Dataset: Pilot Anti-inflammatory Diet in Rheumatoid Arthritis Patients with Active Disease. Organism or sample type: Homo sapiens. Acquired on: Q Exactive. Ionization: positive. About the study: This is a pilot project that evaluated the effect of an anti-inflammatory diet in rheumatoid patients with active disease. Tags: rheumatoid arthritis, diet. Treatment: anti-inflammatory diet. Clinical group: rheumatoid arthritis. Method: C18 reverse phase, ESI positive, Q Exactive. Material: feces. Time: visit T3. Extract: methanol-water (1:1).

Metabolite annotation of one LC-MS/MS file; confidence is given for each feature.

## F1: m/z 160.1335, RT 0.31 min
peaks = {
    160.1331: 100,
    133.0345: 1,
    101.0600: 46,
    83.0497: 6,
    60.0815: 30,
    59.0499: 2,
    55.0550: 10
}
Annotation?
The ion is C8H18NO2+. Confidence 1.00.
Annotated peaks: 160.1331 precursor; 101.0600 C5H9O2+ (C3H9N lost); 83.0497 C5H7O+ (C3H11NO lost); 60.0815 C3H10N+; 55.0550 C4H7+

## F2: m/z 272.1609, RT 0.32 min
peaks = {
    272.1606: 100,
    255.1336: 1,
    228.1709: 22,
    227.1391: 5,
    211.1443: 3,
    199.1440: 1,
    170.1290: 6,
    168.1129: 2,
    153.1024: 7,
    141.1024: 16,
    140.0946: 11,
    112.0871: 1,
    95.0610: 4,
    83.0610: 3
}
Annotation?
The ion is C12H22N3O4+. Class: Carboxylic acids and derivatives. Confidence 0.93.
Annotated peaks: 272.1606 precursor; 228.1709 C11H22N3O2+ (CO2 lost); 227.1391 C11H19N2O3+ (CH3NO lost); 211.1443 C11H19N2O2+ (CH3NO2 lost); 199.1440 C10H19N2O2+ (C2H3NO2 lost); 170.1290 C8H16N3O+; 168.1129 C8H14N3O+; 153.1024 C8H13N2O+; 141.1024 C7H13N2O+; 112.0871 C5H10N3+; 95.0610 C5H7N2+; 83.0610 C4H7N2+

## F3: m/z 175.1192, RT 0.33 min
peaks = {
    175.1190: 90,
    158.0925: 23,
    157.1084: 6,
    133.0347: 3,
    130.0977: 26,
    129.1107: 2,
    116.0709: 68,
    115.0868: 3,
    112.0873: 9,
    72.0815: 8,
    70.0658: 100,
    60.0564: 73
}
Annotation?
C6H14N4O2, seen as [M+H]+. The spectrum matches Arginine, N=C(N)NCCCC(N)C(=O)O (MSI level 2).
Annotated peaks: 175.1190 precursor; 158.0925 C6H12N3O2+ (NH3 lost); 157.1084 C6H13N4O+ (H2O lost); 130.0977 C5H12N3O+ (CH3NO lost); 116.0709 C5H10NO2+ (piece *CCCC(N)C(=O)O); 115.0868 C5H11N2O+ (CH4N2O lost); 112.0873 C5H10N3+ (CH5NO2 lost); 72.0815 C4H10N+; 70.0658 C4H8N+

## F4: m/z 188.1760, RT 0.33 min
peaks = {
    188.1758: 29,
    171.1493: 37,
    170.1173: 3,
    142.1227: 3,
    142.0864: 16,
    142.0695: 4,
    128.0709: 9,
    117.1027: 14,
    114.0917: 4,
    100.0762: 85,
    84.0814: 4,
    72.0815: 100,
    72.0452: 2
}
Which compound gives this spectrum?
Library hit: N1-Acetylspermidine; C9H21N3O; [M+H]+; CC(=O)NCCCNCCCCN.
Annotated peaks: 188.1758 precursor; 171.1493 C9H19N2O+ (NH3 lost); 117.1027 C5H13N2O+ (piece *NCCCNC(C)=O); 114.0917 C6H12NO+ (C3H10N2 lost); 100.0762 C5H10NO+ (piece *CCCNC(C)=O); 84.0814 C5H10N+; 72.0815 C4H10N+ (piece *CCCCN); 72.0452 C3H6NO+

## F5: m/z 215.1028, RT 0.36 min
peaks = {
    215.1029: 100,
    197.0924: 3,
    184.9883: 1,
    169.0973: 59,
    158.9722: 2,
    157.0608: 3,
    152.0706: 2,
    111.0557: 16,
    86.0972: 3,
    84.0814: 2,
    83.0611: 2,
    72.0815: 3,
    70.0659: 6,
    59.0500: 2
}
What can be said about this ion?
C9H15N2O4+; most likely C9H14N2O4 as [M+H]+. No structure assigned. Confidence 0.92.
Annotated peaks: 215.1029 precursor; 197.0924 C9H13N2O3+ (H2O lost); 169.0973 C8H13N2O2+ (CH2O2 lost); 157.0608 C6H9N2O3+ (C3H6O lost); 111.0557 C5H7N2O+; 86.0972 C5H12N+; 83.0611 C4H7N2+; 72.0815 C4H10N+; 70.0659 C4H8N+

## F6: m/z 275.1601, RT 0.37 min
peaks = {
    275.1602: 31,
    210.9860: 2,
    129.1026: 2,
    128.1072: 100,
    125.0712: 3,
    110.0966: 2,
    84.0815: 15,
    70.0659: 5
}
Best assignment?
C12H23N2O5+; most likely C12H22N2O5 as [M+H]+. No structure assigned. Confidence 0.84.
Annotated peaks: 275.1602 precursor; 128.1072 C7H14NO+; 84.0815 C5H10N+; 70.0659 C4H8N+

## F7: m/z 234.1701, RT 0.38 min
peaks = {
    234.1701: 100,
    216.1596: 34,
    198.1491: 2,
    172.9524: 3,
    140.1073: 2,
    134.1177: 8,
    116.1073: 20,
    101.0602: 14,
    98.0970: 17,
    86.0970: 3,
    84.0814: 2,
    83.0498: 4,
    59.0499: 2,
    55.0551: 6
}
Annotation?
C11H24NO4+; most likely C11H23NO4 as [M+H]+. No structure assigned. Confidence 0.97.
Annotated peaks: 234.1701 precursor; 216.1596 C11H22NO3+ (H2O lost); 198.1491 C11H20NO2+ (2 H2O lost); 140.1073 C8H14NO+ (C3H10O3 lost); 134.1177 C6H16NO2+; 116.1073 C6H14NO+; 101.0602 C5H9O2+; 98.0970 C6H12N+; 86.0970 C5H12N+; 84.0814 C5H10N+; 83.0498 C5H7O+; 59.0499 C3H7O+; 55.0551 C4H7+
Candidates for C11H23NO4 [M+H]+, with the chance of each: CC(O)CN(CCCCC(=O)O)CC(C)O (in silico) 0.11; not listed 0.89

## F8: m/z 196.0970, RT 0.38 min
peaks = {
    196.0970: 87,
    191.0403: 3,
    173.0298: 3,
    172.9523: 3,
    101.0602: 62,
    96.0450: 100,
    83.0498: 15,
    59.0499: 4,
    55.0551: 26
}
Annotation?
The ion is C10H14NO3+. Confidence 0.99.
Annotated peaks: 196.0970 precursor; 101.0602 C5H9O2+ (C5H5NO lost); 96.0450 C5H6NO+; 83.0498 C5H7O+; 59.0499 C3H7O+; 55.0551 C4H7+
Candidates for C10H13NO3 [M+H]+, with the chance of each: 5-(4-oxo-1-pyridinyl)pentanoic acid, O=C(O)CCCCn1ccc(=O)cc1 0.14; O=C([O-])CCCC[n+]1cccc(O)c1 (in silico) 0.03; not listed 0.83

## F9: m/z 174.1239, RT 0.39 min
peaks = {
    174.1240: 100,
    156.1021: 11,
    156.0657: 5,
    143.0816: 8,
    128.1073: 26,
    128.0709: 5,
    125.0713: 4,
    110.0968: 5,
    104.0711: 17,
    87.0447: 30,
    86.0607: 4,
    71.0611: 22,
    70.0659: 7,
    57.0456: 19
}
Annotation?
C7H16N3O2+; most likely C7H15N3O2 as [M+H]+. No structure assigned. Confidence 0.94.
Annotated peaks: 174.1240 precursor; 143.0816 C6H11N2O2+ (CH5N lost); 128.0709 C6H10NO2+ (CH6N2 lost); 125.0713 C6H9N2O+ (CH7NO lost); 104.0711 C4H10NO2+ (C3H6N2 lost); 87.0447 C4H7O2+ (C3H9N3 lost); 86.0607 C4H8NO+ (C3H8N2O lost); 71.0611 C3H7N2+; 70.0659 C4H8N+; 57.0456 C2H5N2+
Candidates for C7H15N3O2 [M+H]+, with the chance of each: CN=C(NC)NCCCC(=O)O (in silico) 0.22; not listed 0.78

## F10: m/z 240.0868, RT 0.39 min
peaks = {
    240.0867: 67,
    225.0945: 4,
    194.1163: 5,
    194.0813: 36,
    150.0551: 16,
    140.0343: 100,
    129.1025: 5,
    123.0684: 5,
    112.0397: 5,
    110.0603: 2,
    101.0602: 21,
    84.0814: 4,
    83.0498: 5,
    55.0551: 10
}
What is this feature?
C11H14NO5+; most likely C11H13NO5 as [M+H]+. No structure assigned. Confidence 0.93.
Annotated peaks: 240.0867 precursor; 194.0813 C10H12NO3+ (CH2O2 lost); 150.0551 C8H8NO2+ (C3H6O3 lost); 140.0343 C6H6NO3+; 112.0397 C5H6NO2+; 101.0602 C5H9O2+; 84.0814 C5H10N+; 83.0498 C5H7O+; 55.0551 C4H7+

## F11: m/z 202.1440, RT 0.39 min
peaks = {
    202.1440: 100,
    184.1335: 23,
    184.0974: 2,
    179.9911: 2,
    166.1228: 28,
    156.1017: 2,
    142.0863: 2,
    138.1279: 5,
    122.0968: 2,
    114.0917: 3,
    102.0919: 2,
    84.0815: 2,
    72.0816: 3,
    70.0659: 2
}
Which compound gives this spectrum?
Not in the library, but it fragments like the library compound (CC(O)CNCCCCCC(=O)O) offset by +12.0000 = +C. 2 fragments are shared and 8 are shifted. So [M+H]+ of C10H19NO3. The formula is firmer than the structure.
Annotated peaks: 202.1440 precursor; 184.1335 C10H18NO2+ (H2O lost); 166.1228 C10H16NO+ (2 H2O lost); 138.1279 C9H16N+ (CH2O2 + H2O lost); 84.0815 C5H10N+; 70.0659 C4H8N+

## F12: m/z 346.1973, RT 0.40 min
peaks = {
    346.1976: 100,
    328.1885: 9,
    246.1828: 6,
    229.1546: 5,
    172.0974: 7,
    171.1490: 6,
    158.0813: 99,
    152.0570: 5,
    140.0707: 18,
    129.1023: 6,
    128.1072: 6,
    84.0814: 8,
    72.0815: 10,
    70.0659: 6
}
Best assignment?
C15H28N3O6+; most likely C15H27N3O6 as [M+H]+. No structure assigned. Confidence 0.95.
Annotated peaks: 346.1976 precursor; 328.1885 C15H26N3O5+ (H2O lost); 246.1828 C11H24N3O3+; 229.1546 C11H21N2O3+; 172.0974 C8H14NO3+; 171.1490 C9H19N2O+; 158.0813 C7H12NO3+; 140.0707 C7H10NO2+; 129.1023 C6H13N2O+; 128.1072 C7H14NO+; 84.0814 C5H10N+; 72.0815 C4H10N+; 70.0659 C4H8N+
Candidates for C15H27N3O6 [M+H]+, with the chance of each: O=C(O)CCC(=O)NCCCCNCCCNC(=O)CCC(=O)O (in silico) 0.22; not listed 0.78

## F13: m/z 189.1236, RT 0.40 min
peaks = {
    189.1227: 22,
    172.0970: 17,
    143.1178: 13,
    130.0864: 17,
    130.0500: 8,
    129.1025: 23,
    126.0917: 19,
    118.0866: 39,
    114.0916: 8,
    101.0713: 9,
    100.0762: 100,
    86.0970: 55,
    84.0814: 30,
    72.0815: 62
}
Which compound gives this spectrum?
The ion is C8H17N2O3+. May be an in-source fragment. Confidence 1.00.
Annotated peaks: 189.1227 precursor; 172.0970 C8H14NO3+ (NH3 lost); 143.1178 C7H15N2O+ (CH2O2 lost); 130.0864 C6H12NO2+ (C2H5NO lost); 130.0500 C5H8NO3+ (C3H9N lost); 129.1025 C6H13N2O+ (C2H4O2 lost); 126.0917 C7H12NO+ (CH5NO2 lost); 118.0866 C5H12NO2+ (C3H5NO lost); 114.0916 C6H12NO+ (C2H5NO2 lost); 101.0713 C4H9N2O+ (C4H8O2 lost); 100.0762 C5H10NO+ (C3H7NO2 lost); 86.0970 C5H12N+; 84.0814 C5H10N+; 72.0815 C4H10N+

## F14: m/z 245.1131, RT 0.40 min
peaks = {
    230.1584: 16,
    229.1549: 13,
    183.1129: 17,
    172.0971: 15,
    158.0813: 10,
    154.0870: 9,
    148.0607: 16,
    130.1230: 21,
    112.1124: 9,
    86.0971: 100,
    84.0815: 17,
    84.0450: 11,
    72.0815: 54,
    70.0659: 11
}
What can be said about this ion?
C10H17N2O5+; most likely C10H16N2O5 as [M+H]+. No structure assigned. Confidence 0.91.
Annotated peaks: 183.1129 C9H15N2O2+ (CH2O3 lost); 172.0971 C8H14NO3+ (C2H3NO2 lost); 158.0813 C7H12NO3+ (C3H5NO2 lost); 154.0870 C8H12NO2+ (C2H5NO3 lost); 148.0607 C5H10NO4+ (C5H7NO lost); 130.1230 C7H16NO+; 112.1124 C7H14N+; 86.0971 C5H12N+; 84.0815 C5H10N+; 84.0450 C4H6NO+; 72.0815 C4H10N+; 70.0659 C4H8N+
Candidates for C10H16N2O5 [M+H]+, with the chance of each: Prolylglutamic acid, O=C(O)CCC(NC(=O)C1CCCN1)C(=O)O 0.24; NC(CCC(=O)OC(=O)C1CCCN1)C(=O)O 0.04; NC(CCC(=O)O)C(=O)OC(=O)C1CCCN1 0.03; not listed 0.69

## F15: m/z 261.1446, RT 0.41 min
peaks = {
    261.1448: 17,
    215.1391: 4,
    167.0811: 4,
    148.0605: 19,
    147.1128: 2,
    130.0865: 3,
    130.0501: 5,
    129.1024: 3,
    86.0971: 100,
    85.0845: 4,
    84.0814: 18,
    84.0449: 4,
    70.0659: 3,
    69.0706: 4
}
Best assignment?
Formula C11H20N2O5, ion [M+H]+. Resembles Leu-Glu (CC(C)CC(N)C(=O)NC(CCC(=O)O)C(=O)O) but not peak for peak; possibly an isomer.
Annotated peaks: 261.1448 precursor; 215.1391 C10H19N2O3+ (CH2O2 lost); 148.0605 C5H10NO4+; 147.1128 C6H15N2O2+; 130.0865 C6H12NO2+; 130.0501 C5H8NO3+; 129.1024 C6H13N2O+; 86.0971 C5H12N+; 84.0814 C5H10N+; 84.0449 C4H6NO+; 70.0659 C4H8N+; 69.0706 C5H9+

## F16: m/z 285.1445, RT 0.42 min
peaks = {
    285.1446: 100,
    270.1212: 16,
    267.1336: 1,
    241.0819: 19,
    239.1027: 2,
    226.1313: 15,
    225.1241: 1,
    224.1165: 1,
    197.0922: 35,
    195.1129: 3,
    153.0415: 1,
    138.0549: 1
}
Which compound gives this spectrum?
[M+H]+, C13H20N2O5, CC=CNC1=C(OC)C(=NCC(=O)O)CC(O)(CO)C1, Palythene [level 2] Ambiguous: CCC=NC1=C(OC)C(=NCC(=O)O)CC(O)(CO)C1 fits too.
Annotated peaks: 285.1446 precursor; 270.1212 C12H18N2O5+•; 241.0819 C10H13N2O5+ (C3H8 lost); 239.1027 C11H15N2O4+ (C2H6O lost); 226.1313 C11H18N2O3+•; 197.0922 C9H13N2O3+ (C4H8O2 lost); 195.1129 C10H15N2O2+ (C3H6O3 lost); 138.0549 C7H8NO2+

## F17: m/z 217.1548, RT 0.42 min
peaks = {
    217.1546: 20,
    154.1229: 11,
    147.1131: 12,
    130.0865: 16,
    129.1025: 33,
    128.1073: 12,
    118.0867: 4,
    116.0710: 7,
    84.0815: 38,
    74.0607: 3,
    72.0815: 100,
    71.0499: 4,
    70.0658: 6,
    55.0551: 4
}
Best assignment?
C10H21N2O3+; most likely C10H20N2O3 as [M+H]+. No structure assigned. Confidence 0.96.
Annotated peaks: 217.1546 precursor; 154.1229 C9H16NO+ (CH5NO2 lost); 147.1131 C6H15N2O2+ (C4H6O lost); 130.0865 C6H12NO2+ (C4H9NO lost); 129.1025 C6H13N2O+ (C4H8O2 lost); 128.1073 C7H14NO+ (C3H7NO2 lost); 118.0867 C5H12NO2+ (C5H9NO lost); 116.0710 C5H10NO2+; 84.0815 C5H10N+; 72.0815 C4H10N+; 71.0499 C4H7O+; 70.0658 C4H8N+; 55.0551 C4H7+

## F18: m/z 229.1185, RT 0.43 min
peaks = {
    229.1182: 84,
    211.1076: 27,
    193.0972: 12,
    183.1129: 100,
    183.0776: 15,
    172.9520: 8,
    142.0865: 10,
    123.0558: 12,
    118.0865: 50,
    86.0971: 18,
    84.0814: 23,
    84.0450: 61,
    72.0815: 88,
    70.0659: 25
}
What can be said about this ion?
The ion is C10H17N2O4+. Class: Carboxylic acids and derivatives. Confidence 1.00.
Annotated peaks: 229.1182 precursor; 211.1076 C10H15N2O3+ (H2O lost); 193.0972 C10H13N2O2+ (2 H2O lost); 183.1129 C9H15N2O2+ (CH2O2 lost); 183.0776 C8H11N2O3+ (C2H6O lost); 142.0865 C7H12NO2+ (C3H5NO2 lost); 123.0558 C6H7N2O+; 118.0865 C5H12NO2+; 86.0971 C5H12N+; 84.0814 C5H10N+; 84.0450 C4H6NO+; 72.0815 C4H10N+; 70.0659 C4H8N+
Candidates for C10H16N2O4 [M+H]+, with the chance of each: Pyroglutamylvaline, CC(C)C(NC(=O)C1CCC(=O)N1)C(=O)O 0.29; 3-(3,6-dioxo-5-propan-2-ylpiperazin-2-yl)propanoic acid, CC(C)C1NC(=O)C(CCC(=O)O)NC1=O 0.07; not listed 0.64

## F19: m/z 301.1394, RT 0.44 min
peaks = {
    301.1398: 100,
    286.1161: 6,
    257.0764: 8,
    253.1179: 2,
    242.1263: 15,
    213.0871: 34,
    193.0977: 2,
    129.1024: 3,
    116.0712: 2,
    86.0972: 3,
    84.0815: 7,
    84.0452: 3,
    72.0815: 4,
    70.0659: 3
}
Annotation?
C13H21N2O6+; most likely C13H20N2O6 as [M+H]+. No structure assigned. Confidence 0.90.
Annotated peaks: 301.1398 precursor; 286.1161 C12H18N2O6+•; 242.1263 C11H18N2O4+•; 213.0871 C9H13N2O4+ (C4H8O2 lost); 193.0977 C10H13N2O2+; 129.1024 C6H13N2O+; 116.0712 C5H10NO2+; 86.0972 C5H12N+; 84.0815 C5H10N+; 84.0452 C4H6NO+; 72.0815 C4H10N+; 70.0659 C4H8N+

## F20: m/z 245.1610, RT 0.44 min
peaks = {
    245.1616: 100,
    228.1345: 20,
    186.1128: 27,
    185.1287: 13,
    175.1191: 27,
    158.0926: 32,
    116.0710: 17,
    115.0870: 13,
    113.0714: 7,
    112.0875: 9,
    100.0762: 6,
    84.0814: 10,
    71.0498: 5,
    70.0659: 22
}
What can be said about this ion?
[M+H]+, C10H20N4O3, CCCC(=O)NC(CCCN=C(N)N)C(=O)O, C4:0 N-Acyl Arginine [level 2].
Annotated peaks: 245.1616 precursor; 228.1345 C10H18N3O3+ (NH3 lost); 186.1128 C9H16NO3+ (piece *CCCC(NC(=O)CCC)C(=O)O); 185.1287 C9H17N2O2+ (CH4N2O lost); 175.1191 C6H15N4O2+ (piece *NC(CCCN=C(N)N)C(=O)O); 158.0926 C6H12N3O2+ (piece *C(CCCN=C(N)N)C(=O)O); 116.0710 C5H10NO2+; 115.0870 C5H11N2O+; 113.0714 C5H9N2O+; 112.0875 C5H10N3+; 100.0762 C5H10NO+; 71.0498 C4H7O+ (piece *C(=O)CCC); 70.0659 C4H8N+

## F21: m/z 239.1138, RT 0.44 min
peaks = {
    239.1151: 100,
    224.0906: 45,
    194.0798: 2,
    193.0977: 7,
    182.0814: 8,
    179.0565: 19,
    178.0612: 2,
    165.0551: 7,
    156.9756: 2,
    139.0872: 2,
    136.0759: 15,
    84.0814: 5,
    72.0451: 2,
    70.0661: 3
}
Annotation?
The ion is C10H15N4O3+. Confidence 0.99.
Annotated peaks: 239.1151 precursor; 224.0906 C9H12N4O3+•; 182.0814 C9H12NO3+ (CH3N3 lost); 179.0565 C7H7N4O2+ (C3H8O lost); 178.0612 C8H8N3O2+ (C2H7NO lost); 139.0872 C7H11N2O+; 136.0759 C8H10NO+; 84.0814 C5H10N+; 72.0451 C3H6NO+; 70.0661 C4H8N+

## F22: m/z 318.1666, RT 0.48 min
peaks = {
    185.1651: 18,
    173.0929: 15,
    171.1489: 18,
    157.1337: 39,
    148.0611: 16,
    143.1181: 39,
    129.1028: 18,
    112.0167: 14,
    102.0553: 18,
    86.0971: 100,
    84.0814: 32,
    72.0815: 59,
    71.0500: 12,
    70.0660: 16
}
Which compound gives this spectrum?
C13H24N3O6+; most likely C13H23N3O6 as [M+H]+. No structure assigned. Confidence 0.94.
Annotated peaks: 185.1651 C10H21N2O+; 173.0929 C7H13N2O3+; 171.1489 C9H19N2O+; 157.1337 C8H17N2O+; 148.0611 C5H10NO4+; 143.1181 C7H15N2O+; 129.1028 C6H13N2O+; 112.0167 C5H4O3+•; 102.0553 C4H8NO2+; 86.0971 C5H12N+; 84.0814 C5H10N+; 72.0815 C4H10N+; 71.0500 C4H7O+; 70.0660 C4H8N+

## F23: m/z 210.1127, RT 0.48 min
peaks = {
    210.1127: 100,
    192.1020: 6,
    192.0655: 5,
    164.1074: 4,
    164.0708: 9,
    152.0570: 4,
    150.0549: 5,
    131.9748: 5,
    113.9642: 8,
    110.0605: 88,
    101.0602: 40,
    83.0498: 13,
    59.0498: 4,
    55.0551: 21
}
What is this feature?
The ion is C11H16NO3+. Confidence 0.99.
Annotated peaks: 210.1127 precursor; 192.1020 C11H14NO2+ (H2O lost); 164.1074 C10H14NO+ (CH2O2 lost); 164.0708 C9H10NO2+ (C2H6O lost); 150.0549 C8H8NO2+ (C3H8O lost); 110.0605 C6H8NO+; 101.0602 C5H9O2+; 83.0498 C5H7O+; 59.0498 C3H7O+; 55.0551 C4H7+

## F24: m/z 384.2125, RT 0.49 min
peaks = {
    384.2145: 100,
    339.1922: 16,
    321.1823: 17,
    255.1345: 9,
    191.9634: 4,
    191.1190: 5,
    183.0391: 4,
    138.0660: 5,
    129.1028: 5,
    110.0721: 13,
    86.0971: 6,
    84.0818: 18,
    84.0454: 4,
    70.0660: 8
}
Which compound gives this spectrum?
C18H30N3O6+; most likely C18H29N3O6 as [M+H]+. No structure assigned. Confidence 0.92.
Annotated peaks: 384.2145 precursor; 339.1922 C17H27N2O5+ (CH3NO lost); 321.1823 C17H25N2O4+ (CH5NO2 lost); 255.1345 C12H19N2O4+; 191.1190 C11H15N2O+; 138.0660 C6H8N3O+; 129.1028 C6H13N2O+; 110.0721 C5H8N3+; 86.0971 C5H12N+; 84.0818 C5H10N+; 84.0454 C4H6NO+; 70.0660 C4H8N+

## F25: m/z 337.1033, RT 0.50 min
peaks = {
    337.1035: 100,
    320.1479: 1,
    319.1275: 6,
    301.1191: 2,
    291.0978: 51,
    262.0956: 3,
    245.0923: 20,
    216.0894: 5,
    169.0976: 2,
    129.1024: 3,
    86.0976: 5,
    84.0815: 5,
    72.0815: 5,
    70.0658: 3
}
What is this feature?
Tentative composition C15H17N2O7+. Confidence 0.66.
Annotated peaks: 337.1035 precursor; 291.0978 C14H15N2O5+ (CH2O2 lost); 245.0923 C13H13N2O3+ (C2H4O4 lost); 169.0976 C8H13N2O2+; 86.0976 C5H12N+; 84.0815 C5H10N+; 72.0815 C4H10N+; 70.0658 C4H8N+

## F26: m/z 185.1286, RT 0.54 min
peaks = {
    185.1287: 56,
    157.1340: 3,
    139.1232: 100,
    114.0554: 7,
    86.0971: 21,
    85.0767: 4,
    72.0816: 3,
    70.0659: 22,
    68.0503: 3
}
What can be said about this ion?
The ion is C9H17N2O2+. Class: Carboxylic acids and derivatives. May be an in-source fragment. Confidence 0.99.
Annotated peaks: 185.1287 precursor; 139.1232 C8H15N2+ (CH2O2 lost); 114.0554 C5H8NO2+ (C4H9N lost); 86.0971 C5H12N+ (C4H5NO2 lost); 70.0659 C4H8N+

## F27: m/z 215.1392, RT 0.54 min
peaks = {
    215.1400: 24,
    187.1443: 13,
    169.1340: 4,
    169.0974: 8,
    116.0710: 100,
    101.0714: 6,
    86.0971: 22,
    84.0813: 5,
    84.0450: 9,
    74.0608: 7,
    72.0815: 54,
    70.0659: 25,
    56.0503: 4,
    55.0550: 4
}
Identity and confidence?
Tentative: Valylproline (C10H18N2O3, [M+H]+), CC(C)C(N)C(=O)N1CCCC1C(=O)O, or a close isomer.
Annotated peaks: 215.1400 precursor; 116.0710 C5H10NO2+ (C5H9NO lost); 86.0971 C5H12N+; 84.0813 C5H10N+; 84.0450 C4H6NO+; 74.0608 C3H8NO+; 72.0815 C4H10N+; 70.0659 C4H8N+; 55.0550 C4H7+

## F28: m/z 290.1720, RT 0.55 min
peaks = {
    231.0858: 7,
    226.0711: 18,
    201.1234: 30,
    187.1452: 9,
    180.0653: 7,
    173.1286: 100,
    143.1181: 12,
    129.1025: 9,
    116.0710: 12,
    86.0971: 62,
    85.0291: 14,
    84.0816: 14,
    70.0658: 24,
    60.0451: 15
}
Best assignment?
C12H24N3O5+; most likely C12H23N3O5 as [M+H]+. No structure assigned. Confidence 0.95.
Annotated peaks: 201.1234 C9H17N2O3+ (C3H7NO2 lost); 187.1452 C9H19N2O2+; 180.0653 C9H10NO3+; 173.1286 C8H17N2O2+; 143.1181 C7H15N2O+; 129.1025 C6H13N2O+; 116.0710 C5H10NO2+; 86.0971 C5H12N+; 85.0291 C4H5O2+; 84.0816 C5H10N+; 70.0658 C4H8N+; 60.0451 C2H6NO+
Candidates for C12H23N3O5 [M+H]+, with the chance of each: Leu-Ser-Ala, CC(C)CC(N)C(=O)NC(CO)C(=O)NC(C)C(=O)O 0.16; Ile-Ser-Ala, CCC(C)C(N)C(=O)NC(CO)C(=O)NC(C)C(=O)O 0.05; not listed 0.79

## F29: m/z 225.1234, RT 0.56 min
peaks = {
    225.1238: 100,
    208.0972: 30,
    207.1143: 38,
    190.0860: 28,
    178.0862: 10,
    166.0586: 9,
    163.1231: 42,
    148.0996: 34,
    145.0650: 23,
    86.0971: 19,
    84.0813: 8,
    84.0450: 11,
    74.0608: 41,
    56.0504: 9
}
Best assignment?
The ion is C11H17N2O3+. Confidence 0.99.
Annotated peaks: 225.1238 precursor; 208.0972 C11H14NO3+ (NH3 lost); 207.1143 C11H15N2O2+ (H2O lost); 190.0860 C11H12NO2+ (H2O + NH3 lost); 178.0862 C10H12NO2+ (CH5NO lost); 163.1231 C10H15N2+ (CH2O3 lost); 148.0996 C9H12N2+•; 145.0650 C10H9O+ (CH8N2O2 lost); 86.0971 C5H12N+; 84.0813 C5H10N+; 84.0450 C4H6NO+; 74.0608 C3H8NO+; 56.0504 C3H6N+

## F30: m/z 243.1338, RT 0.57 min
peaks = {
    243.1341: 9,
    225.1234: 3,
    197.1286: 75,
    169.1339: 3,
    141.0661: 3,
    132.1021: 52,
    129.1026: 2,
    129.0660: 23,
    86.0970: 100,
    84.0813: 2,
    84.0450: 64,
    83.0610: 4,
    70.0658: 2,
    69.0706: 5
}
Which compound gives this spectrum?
C11H19N2O4+; most likely C11H18N2O4 as [M+H]+. No structure assigned. Confidence 0.83.
Annotated peaks: 243.1341 precursor; 197.1286 C10H17N2O2+ (CH2O2 lost); 132.1021 C6H14NO2+; 129.0660 C5H9N2O2+; 86.0970 C5H12N+; 84.0450 C4H6NO+; 83.0610 C4H7N2+; 69.0706 C5H9+
Candidates for C11H18N2O4 [M+H]+, with the chance of each: 3-(5-butan-2-yl-3,6-dioxopiperazin-2-yl)propanoic acid, CCC(C)C1NC(=O)C(CCC(=O)O)NC1=O 0.07; PyroglutamylIsoleucine, CCC(C)C(NC(=O)C1CCC(=O)N1)C(=O)O 0.06; Pyroglutamylleucine, CC(C)CC(NC(=O)C1CCC(=O)N1)C(=O)O 0.05; not listed 0.82

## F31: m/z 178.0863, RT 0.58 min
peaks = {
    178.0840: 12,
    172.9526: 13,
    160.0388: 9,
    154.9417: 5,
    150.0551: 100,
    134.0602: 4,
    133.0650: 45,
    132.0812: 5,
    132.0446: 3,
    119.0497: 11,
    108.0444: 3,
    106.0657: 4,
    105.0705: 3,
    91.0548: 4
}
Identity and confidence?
The ion is C10H12NO2+. Confidence 0.99.
Annotated peaks: 150.0551 C8H8NO2+ (C2H4 lost); 133.0650 C9H9O+ (CH3NO lost); 132.0812 C9H10N+ (CH2O2 lost); 119.0497 C8H7O+ (C2H5NO lost)

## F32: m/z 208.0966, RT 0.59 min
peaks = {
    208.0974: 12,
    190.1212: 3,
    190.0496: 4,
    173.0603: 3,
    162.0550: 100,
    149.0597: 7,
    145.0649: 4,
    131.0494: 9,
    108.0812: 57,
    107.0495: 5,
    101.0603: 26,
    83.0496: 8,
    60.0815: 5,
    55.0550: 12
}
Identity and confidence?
The ion is C11H14NO3+. Confidence 0.99.
Annotated peaks: 208.0974 precursor; 162.0550 C9H8NO2+ (C2H6O lost); 149.0597 C9H9O2+ (C2H5NO lost); 145.0649 C10H9O+ (CH5NO2 lost); 131.0494 C9H7O+ (C2H7NO2 lost); 108.0812 C7H10N+; 107.0495 C7H7O+; 101.0603 C5H9O2+; 83.0496 C5H7O+; 60.0815 C3H10N+; 55.0550 C4H7+

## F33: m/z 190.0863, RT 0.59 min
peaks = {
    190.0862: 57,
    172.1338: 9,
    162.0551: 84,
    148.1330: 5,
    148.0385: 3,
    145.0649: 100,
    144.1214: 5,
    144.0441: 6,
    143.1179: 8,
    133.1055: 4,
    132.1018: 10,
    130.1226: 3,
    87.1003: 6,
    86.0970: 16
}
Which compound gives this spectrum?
The ion is C11H12NO2+. Confidence 0.95.
Annotated peaks: 190.0862 precursor; 162.0551 C9H8NO2+ (C2H4 lost); 145.0649 C10H9O+ (CH3NO lost); 144.0441 C9H6NO+ (C2H6O lost)
